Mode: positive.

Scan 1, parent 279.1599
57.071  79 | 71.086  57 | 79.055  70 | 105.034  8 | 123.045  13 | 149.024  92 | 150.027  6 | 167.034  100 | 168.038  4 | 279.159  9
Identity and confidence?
Composition C16H23O4+; not identified further. Likely class: Benzene and substituted derivatives. Estimated probability 1.00. Retention time: 43.4 min.
Peaks:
- 57.071 = C4H9+
- 71.086 = C5H11+
- 79.055 = C6H7+
- 105.034 = C7H5O+
- 123.045 = C7H7O2+
- 149.024 = C8H5O3+
- 167.034 = C8H7O4+
- 279.159 = C16H23O4+ (precursor)

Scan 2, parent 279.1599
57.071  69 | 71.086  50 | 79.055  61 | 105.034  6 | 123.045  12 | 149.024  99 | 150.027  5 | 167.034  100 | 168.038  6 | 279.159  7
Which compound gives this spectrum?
Composition C16H23O4+; not identified further. Likely class: Benzene and substituted derivatives. Estimated probability 1.00. Retention time: 43.4 min.
Peaks:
- 57.071 = C4H9+
- 71.086 = C5H11+
- 79.055 = C6H7+
- 105.034 = C7H5O+
- 123.045 = C7H7O2+
- 149.024 = C8H5O3+
- 167.034 = C8H7O4+
- 279.159 = C16H23O4+ (precursor)

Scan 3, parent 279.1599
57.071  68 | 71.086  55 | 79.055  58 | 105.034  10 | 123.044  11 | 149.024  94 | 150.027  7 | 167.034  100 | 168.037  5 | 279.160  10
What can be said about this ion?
Composition C16H23O4+; not identified further. Likely class: Benzene and substituted derivatives. Estimated probability 1.00. Retention time: 43.4 min.
Peaks:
- 57.071 = C4H9+
- 71.086 = C5H11+
- 79.055 = C6H7+
- 105.034 = C7H5O+
- 123.044 = C7H7O2+
- 149.024 = C8H5O3+
- 167.034 = C8H7O4+
- 279.160 = C16H23O4+ (precursor)

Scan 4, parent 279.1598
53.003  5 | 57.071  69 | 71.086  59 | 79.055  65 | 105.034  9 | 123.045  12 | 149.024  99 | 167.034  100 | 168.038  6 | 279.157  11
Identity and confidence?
Composition C16H23O4+; not identified further. Likely class: Benzene and substituted derivatives. Estimated probability 1.00. Retention time: 43.4 min.
Peaks:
- 53.003 = C3HO+
- 57.071 = C4H9+
- 71.086 = C5H11+
- 79.055 = C6H7+
- 105.034 = C7H5O+
- 123.045 = C7H7O2+
- 149.024 = C8H5O3+
- 167.034 = C8H7O4+

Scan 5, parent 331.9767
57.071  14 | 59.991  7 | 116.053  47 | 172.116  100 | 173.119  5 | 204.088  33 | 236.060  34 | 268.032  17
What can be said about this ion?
No confident match or formula. Retention time: 43.5 min.

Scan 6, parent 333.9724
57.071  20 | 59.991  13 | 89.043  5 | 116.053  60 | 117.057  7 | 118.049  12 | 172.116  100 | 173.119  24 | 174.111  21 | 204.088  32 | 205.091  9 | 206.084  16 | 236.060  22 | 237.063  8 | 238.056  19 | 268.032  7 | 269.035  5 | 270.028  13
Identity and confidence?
Unassigned. Retention time: 43.5 min.

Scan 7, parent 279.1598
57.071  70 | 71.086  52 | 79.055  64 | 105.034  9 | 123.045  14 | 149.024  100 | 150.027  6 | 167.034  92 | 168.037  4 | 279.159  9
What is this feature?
Composition C16H23O4+; not identified further. Estimated probability 1.00. Retention time: 43.5 min.
Peaks:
- 57.071 = C4H9+
- 71.086 = C5H11+
- 79.055 = C6H7+
- 105.034 = C7H5O+
- 123.045 = C7H7O2+
- 149.024 = C8H5O3+
- 167.034 = C8H7O4+
- 279.159 = C16H23O4+ (precursor)

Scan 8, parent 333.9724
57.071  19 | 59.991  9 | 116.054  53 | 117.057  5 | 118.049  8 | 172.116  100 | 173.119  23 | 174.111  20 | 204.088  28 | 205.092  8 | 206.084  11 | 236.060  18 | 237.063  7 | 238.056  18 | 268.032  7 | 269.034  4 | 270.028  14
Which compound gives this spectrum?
No confident match or formula. Retention time: 43.5 min.

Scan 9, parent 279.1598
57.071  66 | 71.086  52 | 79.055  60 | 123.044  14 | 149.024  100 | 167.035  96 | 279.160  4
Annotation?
C16H23O4+; most likely C16H22O4 as [M+H]+. No structure assigned. Likely class: Benzene and substituted derivatives. Estimated probability 1.00. Retention time: 43.5 min.
Candidates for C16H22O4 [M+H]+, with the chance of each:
- 0.17 Mono(2-ethylhexyl) terephthalate, CCCCC(CC)COC(=O)c1ccc(C(=O)O)cc1
- 0.03 4-octoxycarbonylbenzoic acid, CCCCCCCCOC(=O)c1ccc(C(=O)O)cc1
- 0.03 3-(2-ethylhexoxycarbonyl)benzoic acid, CCCCC(CC)COC(=O)c1cccc(C(=O)O)c1
- 0.77 none of these
Peaks:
- 57.071 = C4H9+
- 71.086 = C5H11+
- 79.055 = C6H7+
- 123.044 = C7H7O2+
- 149.024 = C8H5O3+
- 167.035 = C8H7O4+
- 279.160 = C16H23O4+ (precursor)

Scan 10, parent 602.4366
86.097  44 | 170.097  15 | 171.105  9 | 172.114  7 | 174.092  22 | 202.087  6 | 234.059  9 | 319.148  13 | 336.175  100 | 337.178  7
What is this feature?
C35H60N3O3S+; most likely C35H59N3O3S as [M+H]+. No structure assigned. Likely class: Naphthalenes. Estimated probability 0.93. Retention time: 43.5 min.
Candidates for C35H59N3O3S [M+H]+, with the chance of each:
- 0.21 CCCCCCCCCCCCCCCCCC(=O)NCCCCCNS(=O)(=O)c1cccc2c(N(C)C)cccc12 (in silico)
- 0.79 none of these
Peaks:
- 86.097 = C5H12N+
- 170.097 = C12H12N+
- 172.114 = C12H14N+
- 174.092 = C11H12NO+
- 202.087 = C12H12NO2+
- 319.148 = C17H23N2O2S+
- 336.175 = C17H26N3O2S+

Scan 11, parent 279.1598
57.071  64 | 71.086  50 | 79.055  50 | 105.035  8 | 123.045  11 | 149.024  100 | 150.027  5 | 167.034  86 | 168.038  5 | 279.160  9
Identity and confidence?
C16H23O4+; most likely C16H22O4 as [M+H]+. No structure assigned. Likely class: Benzene and substituted derivatives. Estimated probability 1.00. Retention time: 43.5 min.
Candidates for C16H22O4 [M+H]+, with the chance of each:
- 0.17 Mono(2-ethylhexyl) terephthalate, CCCCC(CC)COC(=O)c1ccc(C(=O)O)cc1
- 0.03 4-octoxycarbonylbenzoic acid, CCCCCCCCOC(=O)c1ccc(C(=O)O)cc1
- 0.03 3-(2-ethylhexoxycarbonyl)benzoic acid, CCCCC(CC)COC(=O)c1cccc(C(=O)O)c1
- 0.77 none of these
Peaks:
- 57.071 = C4H9+
- 71.086 = C5H11+
- 79.055 = C6H7+
- 105.035 = C7H5O+
- 123.045 = C7H7O2+
- 149.024 = C8H5O3+
- 167.034 = C8H7O4+
- 279.160 = C16H23O4+ (precursor)

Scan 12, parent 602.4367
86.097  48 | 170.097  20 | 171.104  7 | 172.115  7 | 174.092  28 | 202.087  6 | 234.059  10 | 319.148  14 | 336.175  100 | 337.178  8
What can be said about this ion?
C35H60N3O3S+; most likely C35H59N3O3S as [M+H]+. No structure assigned. Likely class: Naphthalenes. Estimated probability 0.93. Retention time: 43.5 min.
Candidates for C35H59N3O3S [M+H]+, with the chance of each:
- 0.21 CCCCCCCCCCCCCCCCCC(=O)NCCCCCNS(=O)(=O)c1cccc2c(N(C)C)cccc12 (in silico)
- 0.79 none of these
Peaks:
- 86.097 = C5H12N+
- 170.097 = C12H12N+
- 174.092 = C11H12NO+
- 202.087 = C12H12NO2+
- 234.059 = C12H12NO2S+
- 319.148 = C17H23N2O2S+
- 336.175 = C17H26N3O2S+

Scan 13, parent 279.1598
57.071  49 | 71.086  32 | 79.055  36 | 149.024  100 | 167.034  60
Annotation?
Composition C16H23O4+; not identified further. Likely class: Benzene and substituted derivatives. Estimated probability 1.00. Retention time: 43.6 min.
Peaks:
- 57.071 = C4H9+
- 71.086 = C5H11+
- 79.055 = C6H7+
- 149.024 = C8H5O3+
- 167.034 = C8H7O4+

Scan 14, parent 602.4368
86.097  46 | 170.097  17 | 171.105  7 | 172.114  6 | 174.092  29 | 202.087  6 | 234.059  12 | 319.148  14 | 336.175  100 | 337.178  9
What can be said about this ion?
C35H60N3O3S+; most likely C35H59N3O3S as [M+H]+. No structure assigned. Likely class: Naphthalenes. Estimated probability 0.93. Retention time: 43.6 min.
Candidates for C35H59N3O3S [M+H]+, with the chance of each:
- 0.21 CCCCCCCCCCCCCCCCCC(=O)NCCCCCNS(=O)(=O)c1cccc2c(N(C)C)cccc12 (in silico)
- 0.79 none of these
Peaks:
- 86.097 = C5H12N+
- 170.097 = C12H12N+
- 174.092 = C11H12NO+
- 202.087 = C12H12NO2+
- 234.059 = C12H12NO2S+
- 336.175 = C17H26N3O2S+

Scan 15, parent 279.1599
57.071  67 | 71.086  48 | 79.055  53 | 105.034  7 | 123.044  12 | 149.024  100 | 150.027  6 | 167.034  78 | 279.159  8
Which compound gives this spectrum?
Composition C16H23O4+; not identified further. Likely class: Benzene and substituted derivatives. Estimated probability 1.00. Retention time: 43.6 min.
Peaks:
- 57.071 = C4H9+
- 71.086 = C5H11+
- 79.055 = C6H7+
- 105.034 = C7H5O+
- 123.044 = C7H7O2+
- 149.024 = C8H5O3+
- 167.034 = C8H7O4+
- 279.159 = C16H23O4+ (precursor)

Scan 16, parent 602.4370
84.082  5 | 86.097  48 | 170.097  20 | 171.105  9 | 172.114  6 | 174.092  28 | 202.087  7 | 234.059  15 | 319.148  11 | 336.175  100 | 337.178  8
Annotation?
C35H60N3O3S+; most likely C35H59N3O3S as [M+H]+. No structure assigned. Likely class: Naphthalenes. Estimated probability 0.93. Retention time: 43.6 min.
Candidates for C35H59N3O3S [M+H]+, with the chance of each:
- 0.21 CCCCCCCCCCCCCCCCCC(=O)NCCCCCNS(=O)(=O)c1cccc2c(N(C)C)cccc12 (in silico)
- 0.79 none of these
Peaks:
- 84.082 = C5H10N+
- 86.097 = C5H12N+
- 170.097 = C12H12N+
- 172.114 = C12H14N+
- 174.092 = C11H12NO+
- 202.087 = C12H12NO2+
- 234.059 = C12H12NO2S+
- 319.148 = C17H23N2O2S+
- 336.175 = C17H26N3O2S+

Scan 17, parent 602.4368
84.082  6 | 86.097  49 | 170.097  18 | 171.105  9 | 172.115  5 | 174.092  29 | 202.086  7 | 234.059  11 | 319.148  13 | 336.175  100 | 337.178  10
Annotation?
C35H60N3O3S+; most likely C35H59N3O3S as [M+H]+. No structure assigned. Likely class: Naphthalenes. Estimated probability 0.93. Retention time: 43.6 min.
Candidates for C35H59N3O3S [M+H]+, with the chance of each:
- 0.21 CCCCCCCCCCCCCCCCCC(=O)NCCCCCNS(=O)(=O)c1cccc2c(N(C)C)cccc12 (in silico)
- 0.79 none of these
Peaks:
- 84.082 = C5H10N+
- 86.097 = C5H12N+
- 170.097 = C12H12N+
- 174.092 = C11H12NO+
- 234.059 = C12H12NO2S+
- 319.148 = C17H23N2O2S+
- 336.175 = C17H26N3O2S+

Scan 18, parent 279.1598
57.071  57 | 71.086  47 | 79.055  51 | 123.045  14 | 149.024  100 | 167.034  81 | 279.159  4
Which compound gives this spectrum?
Composition C16H23O4+; not identified further. Likely class: Benzene and substituted derivatives. Estimated probability 1.00. Retention time: 43.6 min.
Peaks:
- 57.071 = C4H9+
- 71.086 = C5H11+
- 79.055 = C6H7+
- 123.045 = C7H7O2+
- 149.024 = C8H5O3+
- 167.034 = C8H7O4+
- 279.159 = C16H23O4+ (precursor)

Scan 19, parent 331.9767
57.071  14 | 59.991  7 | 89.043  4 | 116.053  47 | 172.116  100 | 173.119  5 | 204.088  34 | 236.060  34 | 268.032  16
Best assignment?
Not annotated. Retention time: 43.6 min.

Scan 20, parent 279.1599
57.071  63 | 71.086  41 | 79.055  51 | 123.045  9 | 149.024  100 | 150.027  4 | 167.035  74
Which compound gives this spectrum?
C16H23O4+; most likely C16H22O4 as [M+H]+. No structure assigned. Estimated probability 0.99. Retention time: 43.6 min.
Candidates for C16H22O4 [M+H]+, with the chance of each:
- 0.17 Mono(2-ethylhexyl) terephthalate, CCCCC(CC)COC(=O)c1ccc(C(=O)O)cc1
- 0.03 4-octoxycarbonylbenzoic acid, CCCCCCCCOC(=O)c1ccc(C(=O)O)cc1
- 0.03 3-(2-ethylhexoxycarbonyl)benzoic acid, CCCCC(CC)COC(=O)c1cccc(C(=O)O)c1
- 0.77 none of these
Peaks:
- 57.071 = C4H9+
- 71.086 = C5H11+
- 79.055 = C6H7+
- 123.045 = C7H7O2+
- 149.024 = C8H5O3+
- 167.035 = C8H7O4+

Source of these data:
Source given for the study: environmental samples
Method: hydroxyl derivatization
Project: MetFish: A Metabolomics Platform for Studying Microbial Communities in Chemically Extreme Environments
